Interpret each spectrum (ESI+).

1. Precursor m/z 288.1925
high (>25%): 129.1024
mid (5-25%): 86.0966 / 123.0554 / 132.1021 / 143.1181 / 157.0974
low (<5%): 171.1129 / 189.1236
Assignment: C13H26N3O4+; most likely C13H25N3O4 as [M+H]+. No structure assigned. Likely class: Carboxylic acids and derivatives. Retention time: 125 s.
Possible structures for C13H25N3O4 [M+H]+ (probability): Gly-Val-Leu, CC(C)CC(NC(=O)C(NC(=O)CN)C(C)C)C(=O)O: 0.32 | Gly-Val-Ile, CCC(C)C(NC(=O)C(NC(=O)CN)C(C)C)C(=O)O: 0.07 | not listed: 0.61
Fragment ions: 171.1129 C8H15N2O2+ | 157.0974 C7H13N2O2+ | 143.1181 C7H15N2O+ | 132.1021 C6H14NO2+ | 129.1024 C6H13N2O+ | 123.0554 C6H7N2O+ | 86.0966 C5H12N+

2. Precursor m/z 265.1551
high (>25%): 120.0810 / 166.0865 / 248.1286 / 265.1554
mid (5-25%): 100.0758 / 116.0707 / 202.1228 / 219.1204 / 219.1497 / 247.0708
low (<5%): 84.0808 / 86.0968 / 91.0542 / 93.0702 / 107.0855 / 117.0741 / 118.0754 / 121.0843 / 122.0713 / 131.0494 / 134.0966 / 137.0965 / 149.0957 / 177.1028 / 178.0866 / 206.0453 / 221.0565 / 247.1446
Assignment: C14H21N2O3+; most likely C14H20N2O3 as [M+H]+. No structure assigned. Retention time: 126 s.
Possible structures for C14H20N2O3 [M+H]+ (probability): Valylphenylalanine, CC(C)C(N)C(=O)NC(Cc1ccccc1)C(=O)O: 0.30 | not listed: 0.70
Fragment ions: 265.1554 C14H21N2O3+ (precursor) | 248.1286 C14H18NO3+ loss of NH3 | 219.1497 C13H19N2O+ loss of CH2O2 | 202.1228 C13H16NO+ loss of CH5NO2 | 166.0865 C9H12NO2+ loss of C5H9NO | 131.0494 C9H7O+ | 120.0810 C8H10N+ | 116.0707 C5H10NO2+ | 100.0758 C5H10NO+

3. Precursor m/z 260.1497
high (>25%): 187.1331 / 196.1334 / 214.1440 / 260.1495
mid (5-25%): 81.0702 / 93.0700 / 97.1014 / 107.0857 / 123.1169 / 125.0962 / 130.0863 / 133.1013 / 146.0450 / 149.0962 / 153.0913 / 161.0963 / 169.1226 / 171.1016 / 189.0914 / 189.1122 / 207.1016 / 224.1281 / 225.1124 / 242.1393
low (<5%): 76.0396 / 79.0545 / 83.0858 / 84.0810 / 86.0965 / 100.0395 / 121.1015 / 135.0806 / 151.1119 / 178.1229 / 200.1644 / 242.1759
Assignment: C12H22NO5+; most likely C12H21NO5 as [M+H]+. No structure assigned. Retention time: 127 s.
Possible structures for C12H21NO5 [M+H]+ (probability): NC(CC(=O)CCCCCCCC(=O)O)C(=O)O (in silico): 0.13 | not listed: 0.87
Fragment ions: 260.1495 C12H22NO5+ (precursor) | 242.1393 C12H20NO4+ loss of H2O | 225.1124 C12H17O4+ loss of H2O + NH3 | 224.1281 C12H18NO3+ loss of 2 H2O | 214.1440 C11H20NO3+ loss of CH2O2 | 207.1016 C12H15O3+ loss of 2 H2O + NH3 | 196.1334 C11H18NO2+ loss of CH2O2 + H2O | 189.1122 C9H17O4+ loss of C3H5NO | 189.0914 C12H13O2+ loss of H9NO3 | 187.1331 C10H19O3+ loss of C2H3NO2 | 171.1016 C9H15O3+ loss of C3H7NO2 | 169.1226 C10H17O2+ loss of C2H5NO3 | 161.0963 C11H13O+ loss of CH9NO4 | 153.0913 C9H13O2+ | 151.1119 C10H15O+ | 149.0962 C10H13O+ | 146.0450 C5H8NO4+ | 133.1013 C10H13+ | 130.0863 C6H12NO2+ | 125.0962 C8H13O+ | 123.1169 C9H15+ | 107.0857 C8H11+ | 100.0395 C4H6NO2+ | 97.1014 C7H13+ | 93.0700 C7H9+ | 83.0858 C6H11+ | 81.0702 C6H9+

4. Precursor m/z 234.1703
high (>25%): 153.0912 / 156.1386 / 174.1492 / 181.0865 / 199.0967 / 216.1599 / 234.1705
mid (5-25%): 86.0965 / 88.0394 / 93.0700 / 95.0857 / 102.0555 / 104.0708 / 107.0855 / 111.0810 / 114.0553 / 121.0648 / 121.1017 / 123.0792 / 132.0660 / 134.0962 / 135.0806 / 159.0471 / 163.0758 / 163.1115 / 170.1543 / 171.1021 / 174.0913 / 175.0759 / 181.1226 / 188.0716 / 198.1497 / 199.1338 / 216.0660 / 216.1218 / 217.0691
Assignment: C11H24NO4+; most likely C11H23NO4 as [M+H]+. No structure assigned. Retention time: 127 s.
Fragment ions: 234.1705 C11H24NO4+ (precursor) | 216.1599 C11H22NO3+ loss of H2O | 199.1338 C11H19O3+ loss of H2O + NH3 | 198.1497 C11H20NO2+ loss of 2 H2O | 181.1226 C11H17O2+ loss of 2 H2O + NH3 | 174.1492 C9H20NO2+ loss of C2H4O2 | 171.1021 C9H15O3+ loss of C2H9NO | 170.1543 C10H20NO+ loss of CH2O2 + H2O | 163.1115 C11H15O+ loss of H9NO3 | 156.1386 C9H18NO+ loss of C2H6O3 | 153.0912 C9H13O2+ loss of C2H11NO2 | 135.0806 C9H11O+ loss of C2H13NO3 | 134.0962 C9H12N+ | 132.0660 C5H10NO3+ | 121.1017 C9H13+ | 121.0648 C8H9O+ | 114.0553 C5H8NO2+ | 111.0810 C7H11O+ | 107.0855 C8H11+ | 104.0708 C4H10NO2+ | 102.0555 C4H8NO2+ | 95.0857 C7H11+ | 93.0700 C7H9+ | 88.0394 C3H6NO2+ | 86.0965 C5H12N+

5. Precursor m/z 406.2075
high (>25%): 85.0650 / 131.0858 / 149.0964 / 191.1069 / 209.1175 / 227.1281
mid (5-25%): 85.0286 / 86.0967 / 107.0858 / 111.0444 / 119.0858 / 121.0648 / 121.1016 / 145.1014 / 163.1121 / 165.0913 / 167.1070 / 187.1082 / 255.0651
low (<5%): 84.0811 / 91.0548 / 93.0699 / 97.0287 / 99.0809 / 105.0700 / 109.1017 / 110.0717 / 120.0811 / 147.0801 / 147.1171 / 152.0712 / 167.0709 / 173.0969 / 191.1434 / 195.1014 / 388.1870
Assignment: Composition C18H32NO9+; not identified further. Retention time: 129 s.
Fragment ions: 227.1281 C12H19O4+ | 209.1175 C12H17O3+ | 191.1069 C12H15O2+ | 167.1070 C10H15O2+ | 165.0913 C10H13O2+ | 163.1121 C11H15O+ | 152.0712 C8H10NO2+ | 149.0964 C10H13O+ | 145.1014 C11H13+ | 131.0858 C10H11+ | 121.1016 C9H13+ | 121.0648 C8H9O+ | 119.0858 C9H11+ | 111.0444 C6H7O2+ | 107.0858 C8H11+ | 105.0700 C8H9+ | 93.0699 C7H9+ | 85.0650 C5H9O+ | 85.0286 C4H5O2+

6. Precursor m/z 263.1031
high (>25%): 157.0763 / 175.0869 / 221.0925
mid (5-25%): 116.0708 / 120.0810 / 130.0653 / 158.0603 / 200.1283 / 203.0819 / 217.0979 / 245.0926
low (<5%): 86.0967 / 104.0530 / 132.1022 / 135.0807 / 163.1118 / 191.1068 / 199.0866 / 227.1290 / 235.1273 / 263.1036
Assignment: C13H15N2O4+; most likely C13H14N2O4 as [M+H]+. No structure assigned. Retention time: 130 s.
Possible structures for C13H14N2O4 [M+H]+ (probability): CC(=O)N1C(C(=O)O)CC2(O)c3ccccc3NC12: 0.40 | 2-acetamido-3-(2-oxo-1,3-dihydroindol-3-yl)propanoic acid, CC(=O)NC(CC1C(=O)Nc2ccccc21)C(=O)O: 0.16 | not listed: 0.44
Fragment ions: 263.1036 C13H15N2O4+ (precursor) | 245.0926 C13H13N2O3+ loss of H2O | 221.0925 C11H13N2O3+ loss of C2H2O | 217.0979 C12H13N2O2+ loss of CH2O2 | 203.0819 C11H11N2O2+ loss of C2H4O2 | 175.0869 C10H11N2O+ loss of C3H4O3 | 158.0603 C10H8NO+ | 157.0763 C10H9N2+ | 130.0653 C9H8N+ | 120.0810 C8H10N+ | 116.0708 C5H10NO2+

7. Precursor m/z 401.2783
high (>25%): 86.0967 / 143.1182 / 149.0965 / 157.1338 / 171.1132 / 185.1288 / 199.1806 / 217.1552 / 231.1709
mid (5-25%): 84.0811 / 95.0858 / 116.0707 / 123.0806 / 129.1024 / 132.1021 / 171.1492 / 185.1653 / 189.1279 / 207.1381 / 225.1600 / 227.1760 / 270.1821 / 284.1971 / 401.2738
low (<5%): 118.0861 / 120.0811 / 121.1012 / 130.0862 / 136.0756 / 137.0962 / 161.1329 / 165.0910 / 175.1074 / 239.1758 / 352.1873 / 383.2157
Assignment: C19H37N4O5+; most likely C19H36N4O5 as [M+H]+. No structure assigned. Retention time: 131 s.
Fragment ions: 401.2738 C19H37N4O5+ (precursor) | 284.1971 C14H26N3O3+ | 270.1821 C13H24N3O3+ | 239.1758 C13H23N2O2+ | 231.1709 C11H23N2O3+ | 227.1760 C12H23N2O2+ | 225.1600 C12H21N2O2+ | 217.1552 C10H21N2O3+ | 207.1381 C13H19O2+ | 199.1806 C11H23N2O+ | 189.1279 C13H17O+ | 185.1653 C10H21N2O+ | 185.1288 C9H17N2O2+ | 171.1492 C9H19N2O+ | 171.1132 C8H15N2O2+ | 161.1329 C12H17+ | 157.1338 C8H17N2O+ | 149.0965 C10H13O+ | 143.1182 C7H15N2O+ | 137.0962 C9H13O+ | 132.1021 C6H14NO2+ | 129.1024 C6H13N2O+ | 123.0806 C8H11O+ | 121.1012 C9H13+ | 120.0811 C8H10N+ | 116.0707 C5H10NO2+ | 95.0858 C7H11+ | 86.0967 C5H12N+ | 84.0811 C5H10N+

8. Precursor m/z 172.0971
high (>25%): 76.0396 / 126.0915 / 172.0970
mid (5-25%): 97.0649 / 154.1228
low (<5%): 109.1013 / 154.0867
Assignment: C8H14NO3+; most likely C8H13NO3 as [M+H]+. No structure assigned. Retention time: 132 s.
Fragment ions: 172.0970 C8H14NO3+ (precursor) | 126.0915 C7H12NO+ loss of CH2O2 | 97.0649 C6H9O+ loss of C2H5NO2 | 76.0396 C2H6NO2+ loss of C6H8O

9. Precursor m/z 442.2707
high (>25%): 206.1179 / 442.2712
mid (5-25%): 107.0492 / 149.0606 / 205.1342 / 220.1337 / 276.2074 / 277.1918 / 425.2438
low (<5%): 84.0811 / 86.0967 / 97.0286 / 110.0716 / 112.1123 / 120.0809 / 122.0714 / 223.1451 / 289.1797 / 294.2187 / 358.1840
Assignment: C25H36N3O4+; most likely C25H35N3O4 as [M+H]+. No structure assigned. Retention time: 132 s.
Possible structures for C25H35N3O4 [M+H]+ (probability): NCCCCN(CCCNC(=O)CCc1ccc(O)cc1)C(=O)CCc1ccc(O)cc1 (in silico): 0.16 | O=C(CCc1ccc(O)cc1)NCCCCNCCCNC(=O)CCc1ccc(O)cc1 (in silico): 0.06 | not listed: 0.78
Fragment ions: 442.2712 C25H36N3O4+ (precursor) | 425.2438 C25H33N2O4+ loss of NH3 | 294.2187 C16H28N3O2+ | 277.1918 C16H25N2O2+ | 276.2074 C16H26N3O+ | 220.1337 C13H18NO2+ | 206.1179 C12H16NO2+ | 205.1342 C12H17N2O+ | 149.0606 C9H9O2+ | 107.0492 C7H7O+ | 86.0967 C5H12N+

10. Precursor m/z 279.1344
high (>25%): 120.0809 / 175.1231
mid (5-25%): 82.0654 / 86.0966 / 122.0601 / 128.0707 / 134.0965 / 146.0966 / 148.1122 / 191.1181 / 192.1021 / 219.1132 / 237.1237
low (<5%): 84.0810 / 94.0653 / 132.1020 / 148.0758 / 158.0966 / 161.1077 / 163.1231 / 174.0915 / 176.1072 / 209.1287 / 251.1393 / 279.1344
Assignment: Best ion formula, uncertain: C14H19N2O4+. Retention time: 132 s.
Fragment ions: 279.1344 C14H19N2O4+ (precursor) | 237.1237 C12H17N2O3+ loss of C2H2O | 219.1132 C12H15N2O2+ loss of C2H4O2 | 192.1021 C11H14NO2+ loss of C3H5NO2 | 191.1181 C11H15N2O+ loss of C3H4O3 | 175.1231 C11H15N2+ | 163.1231 C10H15N2+ | 158.0966 C11H12N+ | 148.1122 C10H14N+ | 146.0966 C10H12N+ | 134.0965 C9H12N+ | 128.0707 C6H10NO2+ | 122.0601 C7H8NO+ | 120.0809 C8H10N+ | 94.0653 C6H8N+ | 86.0966 C5H12N+ | 84.0810 C5H10N+ | 82.0654 C5H8N+

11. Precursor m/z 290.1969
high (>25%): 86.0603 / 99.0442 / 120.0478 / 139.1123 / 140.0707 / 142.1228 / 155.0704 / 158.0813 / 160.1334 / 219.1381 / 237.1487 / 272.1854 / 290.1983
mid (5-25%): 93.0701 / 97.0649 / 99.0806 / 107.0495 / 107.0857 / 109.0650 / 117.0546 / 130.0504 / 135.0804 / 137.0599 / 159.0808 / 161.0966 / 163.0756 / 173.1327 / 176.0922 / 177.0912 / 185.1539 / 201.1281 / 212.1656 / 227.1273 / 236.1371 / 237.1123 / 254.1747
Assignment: Best ion formula, uncertain: C14H28NO5+. Retention time: 133 s.
Fragment ions: 290.1983 C14H28NO5+ (precursor) | 272.1854 C14H26NO4+ loss of H2O | 254.1747 C14H24NO3+ loss of 2 H2O | 237.1487 C14H21O3+ loss of 2 H2O + NH3 | 227.1273 C12H19O4+ loss of C2H9NO | 219.1381 C14H19O2+ loss of H9NO3 | 212.1656 C12H22NO2+ loss of C2H6O3 | 201.1281 C14H17O+ loss of H11NO4 | 185.1539 C11H21O2+ | 177.0912 C11H13O2+ | 176.0922 C7H14NO4+ | 173.1327 C13H17+ | 161.0966 C11H13O+ | 160.1334 C8H18NO2+ | 159.0808 C11H11O+ | 158.0813 C7H12NO3+ | 155.0704 C8H11O3+ | 142.1228 C8H16NO+ | 140.0707 C7H10NO2+ | 139.1123 C9H15O+ | 137.0599 C8H9O2+ | 135.0804 C9H11O+ | 130.0504 C5H8NO3+ | 117.0546 C5H9O3+ | 109.0650 C7H9O+ | 107.0857 C8H11+ | 107.0495 C7H7O+ | 99.0806 C6H11O+ | 99.0442 C5H7O2+ | 97.0649 C6H9O+ | 93.0701 C7H9+ | 86.0603 C4H8NO+

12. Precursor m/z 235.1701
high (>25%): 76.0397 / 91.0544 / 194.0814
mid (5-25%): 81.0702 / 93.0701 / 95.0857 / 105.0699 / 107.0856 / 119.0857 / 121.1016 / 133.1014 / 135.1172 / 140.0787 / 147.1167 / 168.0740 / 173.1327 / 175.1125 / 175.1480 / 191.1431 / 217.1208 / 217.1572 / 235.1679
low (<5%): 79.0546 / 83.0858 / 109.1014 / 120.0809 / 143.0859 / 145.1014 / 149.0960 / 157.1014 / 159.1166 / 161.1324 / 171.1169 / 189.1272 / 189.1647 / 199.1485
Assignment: Composition C15H23O2+; not identified further. Retention time: 134 s.
Possible structures for C15H22O2 [M+H]+ (probability): 9-phenyl nonanoic acid, O=C(O)CCCCCCCCc1ccccc1: 0.07 | not listed: 0.93
Fragment ions: 235.1679 C15H23O2+ (precursor) | 199.1485 C15H19+ loss of 2 H2O | 191.1431 C13H19O+ loss of C2H4O | 175.1480 C13H19+ loss of C2H4O2 | 175.1125 C12H15O+ loss of C3H8O | 173.1327 C13H17+ loss of C2H6O2 | 157.1014 C12H13+ loss of C3H10O2 | 147.1167 C11H15+ loss of C4H8O2 | 145.1014 C11H13+ loss of C4H10O2 | 135.1172 C10H15+ | 133.1014 C10H13+ | 121.1016 C9H13+ | 119.0857 C9H11+ | 109.1014 C8H13+ | 107.0856 C8H11+ | 105.0699 C8H9+ | 95.0857 C7H11+ | 93.0701 C7H9+ | 91.0544 C7H7+ | 81.0702 C6H9+

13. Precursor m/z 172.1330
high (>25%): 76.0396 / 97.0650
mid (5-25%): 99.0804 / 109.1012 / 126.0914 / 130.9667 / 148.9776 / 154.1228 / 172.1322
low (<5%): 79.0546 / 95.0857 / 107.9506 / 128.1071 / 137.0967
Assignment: Best ion formula, uncertain: C9H18NO2+. Retention time: 135 s.
Fragment ions: 172.1322 C9H18NO2+ (precursor) | 154.1228 C9H16NO+ loss of H2O | 126.0914 C7H12NO+ loss of C2H6O | 109.1012 C8H13+ loss of CH5NO2 | 99.0804 C6H11O+ loss of C3H7NO | 97.0650 C6H9O+ loss of C3H9NO | 76.0396 C2H6NO2+ loss of C7H12

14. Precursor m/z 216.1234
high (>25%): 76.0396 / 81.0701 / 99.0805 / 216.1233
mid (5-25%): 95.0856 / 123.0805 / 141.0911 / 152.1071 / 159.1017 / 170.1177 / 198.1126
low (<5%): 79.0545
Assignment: C10H18NO4+; most likely C10H17NO4 as [M+H]+. No structure assigned. Likely class: Carboxylic acids and derivatives. Retention time: 135 s.
Possible structures for C10H17NO4 [M+H]+ (probability): CC1CCCC(CC(=O)NCC(=O)O)O1 (in silico): 0.15 | not listed: 0.85
Fragment ions: 216.1233 C10H18NO4+ (precursor) | 198.1126 C10H16NO3+ loss of H2O | 170.1177 C9H16NO2+ loss of CH2O2 | 159.1017 C8H15O3+ loss of C2H3NO | 152.1071 C9H14NO+ loss of CH2O2 + H2O | 141.0911 C8H13O2+ loss of C2H5NO2 | 123.0805 C8H11O+ loss of C2H7NO3 | 99.0805 C6H11O+ | 95.0856 C7H11+ | 81.0701 C6H9+ | 76.0396 C2H6NO2+

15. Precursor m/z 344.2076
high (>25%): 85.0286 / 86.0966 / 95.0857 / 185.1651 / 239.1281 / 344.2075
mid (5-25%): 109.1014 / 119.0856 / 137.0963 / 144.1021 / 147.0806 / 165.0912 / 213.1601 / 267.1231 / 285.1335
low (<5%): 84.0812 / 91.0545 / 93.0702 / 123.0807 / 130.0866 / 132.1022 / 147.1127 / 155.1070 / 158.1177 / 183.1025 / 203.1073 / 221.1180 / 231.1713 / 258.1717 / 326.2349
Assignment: Fragments are those of a acylcarnitine. Mass fits CAR 10:2;O2, C17H29NO6, as [M+H]+. Only the carbons, unsaturation and extra oxygens of the chain are known. Retention time: 137 s.
Fragment ions: 344.2075 C17H30NO6+ (precursor) | 285.1335 C14H21O6+ loss of C3H9N | 267.1231 C14H19O5+ loss of C3H11NO | 239.1281 C13H19O4+ | 183.1025 C10H15O3+ | 165.0912 C10H13O2+ | 158.1177 C8H16NO2+ | 155.1070 C9H15O2+ | 147.0806 C10H11O+ | 144.1021 C7H14NO2+ | 137.0963 C9H13O+ | 119.0856 C9H11+ | 109.1014 C8H13+ | 95.0857 C7H11+ | 91.0545 C7H7+ | 86.0966 C5H12N+ | 85.0286 C4H5O2+ | 84.0812 C5H10N+

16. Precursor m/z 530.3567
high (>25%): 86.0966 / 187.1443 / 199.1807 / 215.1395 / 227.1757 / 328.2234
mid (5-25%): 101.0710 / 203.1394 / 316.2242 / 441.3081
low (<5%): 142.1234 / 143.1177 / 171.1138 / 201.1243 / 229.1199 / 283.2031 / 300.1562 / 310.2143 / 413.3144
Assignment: C25H48N5O7+; most likely C25H47N5O7 as [M+H]+. No structure assigned. Retention time: 137 s.
Fragment ions: 441.3081 C22H41N4O5+ loss of C3H7NO2 | 328.2234 C16H30N3O4+ | 316.2242 C15H30N3O4+ | 227.1757 C12H23N2O2+ | 215.1395 C10H19N2O3+ | 203.1394 C9H19N2O3+ | 199.1807 C11H23N2O+ | 187.1443 C9H19N2O2+ | 143.1177 C7H15N2O+ | 101.0710 C4H9N2O+ | 86.0966 C5H12N+

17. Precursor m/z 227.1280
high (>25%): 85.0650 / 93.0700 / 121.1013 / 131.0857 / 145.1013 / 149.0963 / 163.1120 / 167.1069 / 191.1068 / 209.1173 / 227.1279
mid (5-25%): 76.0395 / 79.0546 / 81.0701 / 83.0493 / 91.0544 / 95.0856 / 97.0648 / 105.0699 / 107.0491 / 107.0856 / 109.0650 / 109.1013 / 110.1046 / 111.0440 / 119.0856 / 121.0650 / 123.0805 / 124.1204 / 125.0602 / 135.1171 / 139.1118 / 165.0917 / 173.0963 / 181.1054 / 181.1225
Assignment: Tentative: 12-hydroxyjasmonic acid (C12H18O4, [M+H]+), O=C(O)CC1CCC(=O)C1CC=CCCO, or a close isomer. Retention time: 137 s.
Fragment ions: 227.1279 C12H19O4+ (precursor) | 209.1173 C12H17O3+ loss of H2O | 191.1068 C12H15O2+ loss of 2 H2O | 173.0963 C12H13O+ loss of 3 H2O | 167.1069 C10H15O2+ loss of C2H4O2 | 165.0917 C10H13O2+ loss of C2H6O2 | 163.1120 C11H15O+ loss of CH2O2 + H2O | 149.0963 C10H13O+ loss of C2H6O3 | 145.1013 C11H13+ loss of CH6O4 | 135.1171 C10H15+ loss of C2H4O4 | 131.0857 C10H11+ loss of C2H8O4 | 125.0602 C7H9O2+ | 123.0805 C8H11O+ | 121.1013 C9H13+ | 121.0650 C8H9O+ | 119.0856 C9H11+ | 111.0440 C6H7O2+ | 109.0650 C7H9O+ | 107.0856 C8H11+ | 107.0491 C7H7O+ | 105.0699 C8H9+ | 97.0648 C6H9O+ | 93.0700 C7H9+ | 91.0544 C7H7+ | 85.0650 C5H9O+ | 83.0493 C5H7O+ | 81.0701 C6H9+ | 79.0546 C6H7+

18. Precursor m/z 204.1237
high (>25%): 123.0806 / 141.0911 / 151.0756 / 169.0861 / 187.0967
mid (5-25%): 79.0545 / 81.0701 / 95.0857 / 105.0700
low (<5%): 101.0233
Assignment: Composition C9H18NO4+; not identified further. Retention time: 138 s.
Fragment ions: 187.0967 C9H15O4+ loss of NH3 | 169.0861 C9H13O3+ loss of H2O + NH3 | 151.0756 C9H11O2+ loss of 2 H2O + NH3 | 141.0911 C8H13O2+ loss of CH5NO2 | 123.0806 C8H11O+ loss of CH7NO3 | 105.0700 C8H9+ loss of CH9NO4 | 95.0857 C7H11+ | 81.0701 C6H9+ | 79.0545 C6H7+

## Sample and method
Sample origin: Mus musculus
MS platform: Q Exactive
Preparation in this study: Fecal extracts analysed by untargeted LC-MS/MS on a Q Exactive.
Study design: Fecal metabolomics of mice on normal chow or high-fat diet, given a bile salt hydrolase (BSH) treatment, an inactive BSH control, or a vehicle. The design tests how BSH activity and diet change the fecal metabolome.
Run details: medium: normal chow diet; material: feces; treatment: BSH active (BSH+)
Dataset: BSH diet mouse fecal QE
Tags: bile, bile salt hydrolase, diet, fecal
